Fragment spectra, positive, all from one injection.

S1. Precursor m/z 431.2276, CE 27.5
55.0551:14[C4H7+] 57.0344:18[C3H5O+] 67.0550:38[C5H7+] 69.0343:22[C4H5O+] 69.0706:16[C5H9+] 79.0549:29[C6H7+] 81.0342:23[C5H5O+] 81.0706:58[C6H9+] 83.0499:24[C5H7O+] 83.0863:13[C6H11+] 85.0290:16[C4H5O2+] 91.0547:23[C7H7+] 93.0704:42[C7H9+] 95.0861:20[C7H11+] 107.0859:22[C8H11+] 121.1013:13[C9H13+] 129.0548:15[C6H9O3+] 149.1327:23[C11H17+] 159.1170:24[C12H15+] 177.1276:26[C12H17O+] 195.1378:17[C12H19O2+] 269.1748:100[C15H25O4+]
Annotation: Ion formula C21H35O9+; adduct and structure open. Confidence 0.95.

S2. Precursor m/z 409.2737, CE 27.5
55.0551:19[C4H7+] 67.0551:22[C5H7+] 79.0549:20[C6H7+] 81.0707:29[C6H9+] 91.0548:31[C7H7+] 93.0705:43[C7H9+] 95.0497:42[C6H7O+] 95.0861:24[C7H11+] 105.0703:100[C8H9+] 107.0859:25[C8H11+] 119.0858:65[C9H11+] 121.1015:17[C9H13+] 131.0857:22[C10H11+] 133.1012:20[C10H13+] 145.1013:40[C11H13+] 147.1168:38[C11H15+] 151.0756:17[C9H11O2+] 157.1016:22[C12H13+] 165.0911:28[C10H13O2+] 175.1120:31[C12H15O+] 221.1535:62[C14H21O2+] 409.2731:43[precursor]
Annotation: Ion formula C27H37O3+; adduct and structure open. Confidence 0.99.

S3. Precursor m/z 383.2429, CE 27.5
55.0552:25[C4H7+] 67.0551:44[C5H7+] 69.0707:23[C5H9+] 79.0549:26[C6H7+] 81.0706:36[C6H9+] 83.0861:15[C6H11+] 91.0549:24[C7H7+] 93.0705:26[C7H9+] 95.0499:19[C6H7O+] 95.0861:17[C7H11+] 97.1018:19[C7H13+] 105.0703:18[C8H9+] 107.0861:18[C8H11+] 109.0652:13[C7H9O+] 109.1017:19[C8H13+] 113.0601:15[C6H9O2+] 119.0859:16[C9H11+] 125.0964:15[C8H13O+] 135.0806:15[C9H11O+] 273.1850:32[C18H25O2+] 291.1956:100[C18H27O3+ (C3H8O3 lost)] 365.2326:62[C21H33O5+ (H2O lost)]
Annotation: Ion formula C21H35O6+; adduct and structure open. Confidence 1.00.

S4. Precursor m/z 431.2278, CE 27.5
55.0552:21[C4H7+] 57.0343:30[C3H5O+] 67.0551:54[C5H7+] 69.0344:32[C4H5O+] 69.0707:20[C5H9+] 79.0550:31[C6H7+] 81.0341:33[C5H5O+] 81.0706:86[C6H9+] 83.0498:51[C5H7O+] 83.0862:17[C6H11+] 85.0290:21[C4H5O2+] 91.0547:33[C7H7+] 93.0705:51[C7H9+] 95.0862:27[C7H11+] 97.0653:17[C6H9O+] 107.0861:26[C8H11+] 129.0549:35[C6H9O3+] 149.1327:26[C11H17+] 159.1168:28[C12H15+] 177.1278:20[C12H17O+] 269.1748:100[C15H25O4+] 413.2147:19
Annotation: Ion formula C21H35O9+; adduct and structure open. Confidence 0.95.

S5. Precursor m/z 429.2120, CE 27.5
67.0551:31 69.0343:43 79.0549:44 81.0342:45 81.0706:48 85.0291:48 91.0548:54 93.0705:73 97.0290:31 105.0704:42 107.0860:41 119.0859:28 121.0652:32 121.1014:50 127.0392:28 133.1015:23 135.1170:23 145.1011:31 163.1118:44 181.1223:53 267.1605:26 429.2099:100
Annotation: No confident match or formula.

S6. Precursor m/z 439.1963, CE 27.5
57.0708:10[C4H9+] 67.0550:9[C5H7+] 69.0343:14[C4H5O+] 81.0341:9[C5H5O+] 81.0706:19[C6H9+] 85.0291:12[C4H5O2+] 85.0655:19[C5H9O+] 91.0548:10[C7H7+] 93.0704:8[C7H9+] 95.0861:15[C7H11+] 105.0705:11[C8H9+] 107.0860:23[C8H11+] 109.1017:13[C8H13+] 121.1015:14[C9H13+] 127.0393:13[C6H7O3+] 133.1013:100[C10H13+] 135.0804:8[C9H11O+] 137.0962:45[C9H13O+] 149.1325:10[C11H17+] 155.1431:20[C10H19O+] 191.1431:52[C13H19O+] 191.1640:14[C10H23O3+]
Annotation: Ion formula C22H31O9+; adduct and structure open. Confidence 0.94.

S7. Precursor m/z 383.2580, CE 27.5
79.0551:23[C6H7+] 81.0706:27[C6H9+] 91.0548:39[C7H7+] 93.0704:77[C7H9+] 95.0861:30[C7H11+] 105.0704:65[C8H9+] 107.0860:41[C8H11+] 119.0859:43[C9H11+] 121.1015:41[C9H13+] 123.0806:26[C8H11O+] 131.0859:24[C10H11+] 133.1013:25[C10H13+] 143.0858:25[C11H11+] 145.1013:29[C11H13+] 147.0806:26[C10H11O+] 151.0755:34[C9H11O2+] 157.1012:30[C12H13+] 165.0912:31[C10H13O2+] 175.1120:22[C12H15O+] 203.1431:30[C14H19O+] 221.1536:74[C14H21O2+] 383.2580:100[precursor]
Annotation: Ion formula C25H35O3+; adduct and structure open. Likely class: Prenol lipids. Confidence 1.00.

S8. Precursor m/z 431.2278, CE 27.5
55.0552:16[C4H7+] 57.0344:19[C3H5O+] 67.0551:44[C5H7+] 69.0343:25[C4H5O+] 69.0707:13[C5H9+] 79.0550:30[C6H7+] 81.0342:22[C5H5O+] 81.0706:58[C6H9+] 83.0498:26[C5H7O+] 85.0291:18[C4H5O2+] 91.0548:24[C7H7+] 93.0705:44[C7H9+] 95.0862:20[C7H11+] 97.0290:16[C5H5O2+] 107.0860:18[C8H11+] 121.1015:14[C9H13+] 129.0549:14[C6H9O3+] 149.1325:23[C11H17+] 159.1170:25[C12H15+] 177.1274:25[C12H17O+] 195.1384:17[C12H19O2+] 269.1748:100[C15H25O4+]
Annotation: Ion formula C21H35O9+; adduct and structure open. Confidence 0.95.

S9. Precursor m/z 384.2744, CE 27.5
55.0551:15[C4H7+] 60.0453:21 67.0551:32[C5H7+] 69.0710:18[C5H9+] 69.9203:19 79.0551:24[C6H7+] 81.0706:27[C6H9+] 91.0548:24[C7H7+] 93.0704:25[C7H9+] 95.0499:22[C6H7O+] 95.0860:22[C7H11+] 100.1127:16 105.0704:17[C8H9+] 107.0494:18[C7H7O+] 107.0862:18[C8H11+] 109.1018:15[C8H13+] 119.0858:20[C9H11+] 233.1534:14 305.2108:15 307.2271:14[C19H31O3+ (C2H7NO2 lost)] 339.2170:17[C19H31O5+ (C2H7N lost)] 384.2741:100[precursor]
Annotation: Ion formula C21H38NO5+; adduct and structure open. Confidence 0.95.

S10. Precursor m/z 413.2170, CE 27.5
67.0551:43[C5H7+] 69.0708:25[C5H9+] 79.0549:50[C6H7+] 81.0705:100[C6H9+] 91.0548:40[C7H7+] 93.0704:38[C7H9+] 95.0861:72[C7H11+] 99.0810:30[C6H11O+] 105.0702:47[C8H9+] 107.0861:44[C8H11+] 119.0859:43[C9H11+] 121.1014:29[C9H13+] 131.0855:39[C10H11+] 133.1013:30[C10H13+] 145.1012:51[C11H13+] 147.1170:25[C11H15+] 159.1171:23[C12H15+] 227.1794:24[C17H23+] 245.1905:71[C17H25O+] 263.2007:64[C17H27O2+] 377.1957:59 395.2063:28[C21H31O7+ (H2O lost)]
Annotation: Ion formula C21H33O8+; adduct and structure open. Confidence 0.99.

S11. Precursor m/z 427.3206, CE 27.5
55.0551:52[C4H7+] 67.0551:87[C5H7+] 69.0706:54[C5H9+] 79.0550:52[C6H7+] 81.0706:66[C6H9+] 91.0549:53[C7H7+] 93.0704:54[C7H9+] 95.0861:68[C7H11+] 105.0703:57[C8H9+] 107.0859:44[C8H11+] 117.0701:43[C9H9+] 119.0859:44[C9H11+] 129.0699:40[C10H9+] 131.0859:56[C10H11+] 143.0856:41[C11H11+] 145.1012:34[C11H13+] 157.1015:34[C12H13+] 159.1169:32[C12H15+] 171.1168:32[C13H15+] 227.1796:36[C17H23+] 395.2948:47[C27H39O2+ (CH4O lost)] 427.3209:100[precursor]
Annotation: Ion formula C28H43O3+; adduct and structure open. Confidence 0.99.

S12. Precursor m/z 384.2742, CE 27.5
55.0551:51[C4H7+] 58.0660:62[C3H8N+] 67.0551:47[C5H7+] 69.0707:78[C5H9+] 79.0549:47[C6H7+] 81.0706:52[C6H9+] 83.0862:32[C6H11+] 91.0548:35[C7H7+] 93.0705:35[C7H9+] 97.1017:54[C7H13+] 105.0703:44[C8H9+] 107.0859:58[C8H11+] 114.0917:36[C6H12NO+] 119.0857:33[C9H11+] 125.0964:62[C8H13O+] 132.1021:75[C6H14NO2+] 133.1012:29[C10H13+] 203.1279:67[C10H19O4+] 275.2006:100[C18H27O2+] 289.2161:49 306.2427:93[C19H32NO2+ (C2H6O3 lost)] 366.2644:48[C21H36NO4+ (H2O lost)]
Annotation: Ion formula C21H38NO5+; adduct and structure open. Confidence 0.99.

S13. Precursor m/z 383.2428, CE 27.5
55.0551:35[C4H7+] 57.0344:23[C3H5O+] 67.0551:78[C5H7+] 69.0707:35[C5H9+] 79.0549:49[C6H7+] 81.0706:77[C6H9+] 83.0862:20[C6H11+] 91.0549:41[C7H7+] 93.0704:44[C7H9+] 95.0496:19[C6H7O+] 95.0861:29[C7H11+] 97.0654:18[C6H9O+] 97.1019:18[C7H13+] 105.0702:40[C8H9+] 107.0860:42[C8H11+] 109.1016:53[C8H13+] 119.0857:24[C9H11+] 131.0856:22[C10H11+] 133.1014:36[C10H13+] 273.1849:45[C18H25O2+] 291.1958:100[C18H27O3+ (C3H8O3 lost)] 365.2326:92[C21H33O5+ (H2O lost)]
Annotation: Ion formula C21H35O6+; adduct and structure open. Confidence 1.00.

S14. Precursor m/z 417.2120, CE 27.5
57.0344:21[C3H5O+] 61.0293:45[C2H5O2+] 67.0551:49[C5H7+] 69.0343:19[C4H5O+] 73.0292:23[C3H5O2+] 79.0550:42[C6H7+] 81.0342:22[C5H5O+] 81.0705:18[C6H9+] 83.0499:13[C5H7O+] 85.0291:47[C4H5O2+] 91.0396:27[C3H7O3+] 91.0548:19[C7H7+] 93.0705:49[C7H9+] 97.0289:40[C5H5O2+] 97.0653:16[C6H9O+] 107.0860:35[C8H11+] 127.0392:23[C6H7O3+] 135.1170:91[C10H15+] 145.1014:14[C11H13+] 163.1118:19[C11H15O+] 181.1225:47[C11H17O2+] 255.1594:100[C14H23O4+]
Annotation: Ion formula C20H33O9+; adduct and structure open. Confidence 0.96.

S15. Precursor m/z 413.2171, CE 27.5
67.0550:43[C5H7+] 69.0708:26[C5H9+] 79.0549:56[C6H7+] 81.0706:100[C6H9+] 91.0548:51[C7H7+] 93.0704:60[C7H9+] 95.0860:68[C7H11+] 99.0809:38[C6H11O+] 105.0704:46[C8H9+] 107.0860:40[C8H11+] 119.0858:40[C9H11+] 131.0858:37[C10H11+] 133.1013:27[C10H13+] 145.1013:30[C11H13+] 147.1170:27[C11H15+] 159.1168:26[C12H15+] 173.1325:45[C13H17+] 245.1904:48[C17H25O+] 263.2006:74[C17H27O2+] 323.1490:32[C17H23O6+ (C4H10O2 lost)] 377.1956:46 395.2072:34[C21H31O7+ (H2O lost)]
Annotation: Ion formula C21H33O8+; adduct and structure open. Confidence 0.99.

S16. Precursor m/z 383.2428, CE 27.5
55.0551:38[C4H7+] 67.0551:94[C5H7+] 69.0707:34[C5H9+] 79.0550:61[C6H7+] 81.0706:100[C6H9+] 91.0548:79[C7H7+] 93.0705:69[C7H9+] 95.0861:40[C7H11+] 105.0704:65[C8H9+] 107.0860:47[C8H11+] 109.1016:63[C8H13+] 119.0858:28[C9H11+] 131.0857:34[C10H11+] 133.1013:76[C10H13+] 151.1116:35[C10H15O+] 245.1900:29[C17H25O+] 253.1438:27[C14H21O4+] 257.0445:25 271.1539:28[C14H23O5+] 273.1846:70 291.1959:75[C18H27O3+ (C3H8O3 lost)] 365.2327:97[C21H33O5+ (H2O lost)]
Annotation: Ion formula C21H35O6+; adduct and structure open. Confidence 1.00.

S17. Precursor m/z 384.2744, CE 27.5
55.0551:46[C4H7+] 60.0453:55[C2H6NO+] 67.0550:57[C5H7+] 68.0503:47[C4H6N+] 69.0707:65[C5H9+] 79.0549:48[C6H7+] 81.0705:58[C6H9+] 91.0548:46[C7H7+] 93.0706:42[C7H9+] 95.0861:46[C7H11+] 97.1017:34[C7H13+] 105.0703:44[C8H9+] 107.0860:48[C8H11+] 119.0858:81[C9H11+] 125.0964:39[C8H13O+] 133.1012:39[C10H13+] 153.0181:48[C7H5O4+] 275.2007:100[C18H27O2+] 289.2164:32[C19H29O2+ (C2H9NO3 lost)] 306.2422:58 366.2665:42 384.2770:41[precursor]
Annotation: Ion formula C21H38NO5+; adduct and structure open. Confidence 0.99.

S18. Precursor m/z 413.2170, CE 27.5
55.0551:11[C4H7+] 57.0344:20[C3H5O+] 67.0551:29[C5H7+] 69.0343:28[C4H5O+] 69.0707:11[C5H9+] 79.0549:20[C6H7+] 81.0342:42[C5H5O+] 81.0706:43[C6H9+] 83.0498:16[C5H7O+] 85.0291:17[C4H5O2+] 91.0548:19[C7H7+] 93.0704:27[C7H9+] 95.0861:10[C7H11+] 97.0290:19[C5H5O2+] 105.0702:9[C8H9+] 107.0861:15[C8H11+] 127.0394:11[C6H7O3+] 149.1327:16[C11H17+] 159.1168:11[C12H15+] 195.1381:19[C12H19O2+] 269.1747:14[C15H25O4+] 413.2169:100[precursor]
Annotation: Ion formula C21H33O8+; adduct and structure open. Confidence 0.96.

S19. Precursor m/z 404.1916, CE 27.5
81.0706:39[C6H9+] 85.0291:36[C4H5O2+] 91.0549:21[C7H7+] 93.0705:27[C7H9+] 97.0289:25[C5H5O2+] 99.0445:35[C5H7O2+] 105.0704:39[C8H9+] 107.0861:23[C8H11+] 109.1016:40[C8H13+] 111.0809:24[C7H11O+] 133.1014:63[C10H13+] 137.0962:74[C9H13O+] 155.1064:23[C9H15O2+] 161.0962:68[C11H13O+] 165.0911:36[C10H13O2+] 165.1275:66[C11H17O+] 179.1071:30[C11H15O2+] 189.0914:24[C12H13O2+] 201.1121:77[C10H17O4+] 207.1015:22[C12H15O3+] 207.1384:36[C13H19O2+] 225.1122:100[C12H17O4+]
Annotation: Ion C18H30NO9+, likely [M+NH4]+ of C18H26O9; structure open. Confidence 0.97.

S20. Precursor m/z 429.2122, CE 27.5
55.0552:14[C4H7+] 57.0344:17[C3H5O+] 67.0551:18[C5H7+] 69.0344:27[C4H5O+] 79.0549:16[C6H7+] 81.0342:86[C5H5O+] 81.0707:18[C6H9+] 83.0499:21[C5H7O+] 83.0863:22[C6H11+] 85.0291:23[C4H5O2+] 91.0548:20[C7H7+] 93.0705:14[C7H9+] 95.0498:21[C6H7O+] 97.0290:48[C5H5O2+] 105.0704:14[C8H9+] 119.0859:15[C9H11+] 147.1171:15[C11H15+] 175.1120:15[C12H15O+] 193.1226:52[C12H17O2+] 211.1331:97[C12H19O3+] 285.1696:18[C15H25O5+] 429.2126:100[precursor]
Annotation: Ion formula C21H33O9+; adduct and structure open. Confidence 0.99.

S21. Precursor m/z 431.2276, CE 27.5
55.0551:14[C4H7+] 57.0344:22[C3H5O+] 61.0293:20[C2H5O2+] 67.0551:48[C5H7+] 69.0343:19[C4H5O+] 69.0707:15[C5H9+] 79.0549:24[C6H7+] 81.0342:22[C5H5O+] 81.0706:63[C6H9+] 83.0499:21[C5H7O+] 85.0291:25[C4H5O2+] 91.0397:14[C3H7O3+] 91.0549:20[C7H7+] 93.0705:44[C7H9+] 95.0862:15[C7H11+] 97.0290:21[C5H5O2+] 107.0860:22[C8H11+] 149.1327:30[C11H17+] 159.1169:21[C12H15+] 177.1277:19[C12H17O+] 195.1383:28[C12H19O2+] 269.1750:100[C15H25O4+]
Annotation: Ion formula C21H35O9+; adduct and structure open. Confidence 0.95.

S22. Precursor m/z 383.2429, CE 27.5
55.0551:45[C4H7+] 67.0551:88[C5H7+] 69.0706:34[C5H9+] 79.0550:65[C6H7+] 81.0706:80[C6H9+] 83.0862:22[C6H11+] 91.0548:61[C7H7+] 93.0704:66[C7H9+] 95.0861:35[C7H11+] 105.0703:55[C8H9+] 107.0860:48[C8H11+] 109.1015:55[C8H13+] 119.0859:39[C9H11+] 131.0855:31[C10H11+] 133.1011:52[C10H13+] 151.1118:30[C10H15O+] 253.1434:22[C14H21O4+] 271.1538:22 273.1849:54[C18H25O2+] 291.1956:100[C18H27O3+ (C3H8O3 lost)] 365.2323:88[C21H33O5+ (H2O lost)] 383.2412:19[precursor]
Annotation: Ion formula C21H35O6+; adduct and structure open. Confidence 1.00.

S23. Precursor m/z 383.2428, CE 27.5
55.0552:29[C4H7+] 67.0551:76[C5H7+] 69.0707:32[C5H9+] 79.0549:65[C6H7+] 81.0706:84[C6H9+] 91.0548:70[C7H7+] 93.0704:58[C7H9+] 95.0496:21[C6H7O+] 95.0860:31[C7H11+] 105.0703:63[C8H9+] 107.0861:49[C8H11+] 109.1015:51[C8H13+] 119.0860:26[C9H11+] 131.0858:26[C10H11+] 133.1013:74[C10H13+] 151.1119:37[C10H15O+] 245.1912:26[C17H25O+] 253.1438:30[C14H21O4+] 271.1534:29 273.1853:69[C18H25O2+] 291.1956:77[C18H27O3+ (C3H8O3 lost)] 365.2324:100[C21H33O5+ (H2O lost)]
Annotation: Ion formula C21H35O6+; adduct and structure open. Confidence 1.00.

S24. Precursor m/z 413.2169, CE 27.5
57.0344:21[C3H5O+] 67.0551:31[C5H7+] 69.0343:32[C4H5O+] 69.0707:11[C5H9+] 79.0549:18[C6H7+] 81.0342:46[C5H5O+] 81.0706:42[C6H9+] 83.0499:18[C5H7O+] 85.0291:17[C4H5O2+] 91.0548:18[C7H7+] 93.0704:29[C7H9+] 95.0861:15[C7H11+] 97.0290:24[C5H5O2+] 105.0705:11[C8H9+] 107.0859:16[C8H11+] 109.0288:11[C6H5O2+] 133.1016:11[C10H13+] 149.1328:15[C11H17+] 159.1170:12[C12H15+] 195.1381:20[C12H19O2+] 269.1748:13[C15H25O4+] 413.2166:100[precursor]
Annotation: Ion formula C21H33O8+; adduct and structure open. Confidence 0.96.

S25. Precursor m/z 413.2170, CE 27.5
55.0552:13[C4H7+] 57.0344:25[C3H5O+] 67.0551:33[C5H7+] 69.0343:38[C4H5O+] 79.0551:24[C6H7+] 81.0342:44[C5H5O+] 81.0706:50[C6H9+] 83.0499:17[C5H7O+] 85.0291:18[C4H5O2+] 91.0549:21[C7H7+] 93.0705:28[C7H9+] 95.0862:14[C7H11+] 97.0290:24[C5H5O2+] 99.0445:11[C5H7O2+] 105.0702:13[C8H9+] 107.0860:17[C8H11+] 109.0287:11[C6H5O2+] 127.0393:15[C6H7O3+] 149.1327:21[C11H17+] 195.1382:20[C12H19O2+] 269.1746:15[C15H25O4+] 413.2165:100[precursor]
Annotation: Ion formula C21H33O8+; adduct and structure open. Confidence 0.96.

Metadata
Organism listed for the study: Boehmeria nivea
MS platform: Q Exactive
Study: Reference metabolome of Boehmeria nivea, several tissues, redundant spectra removed
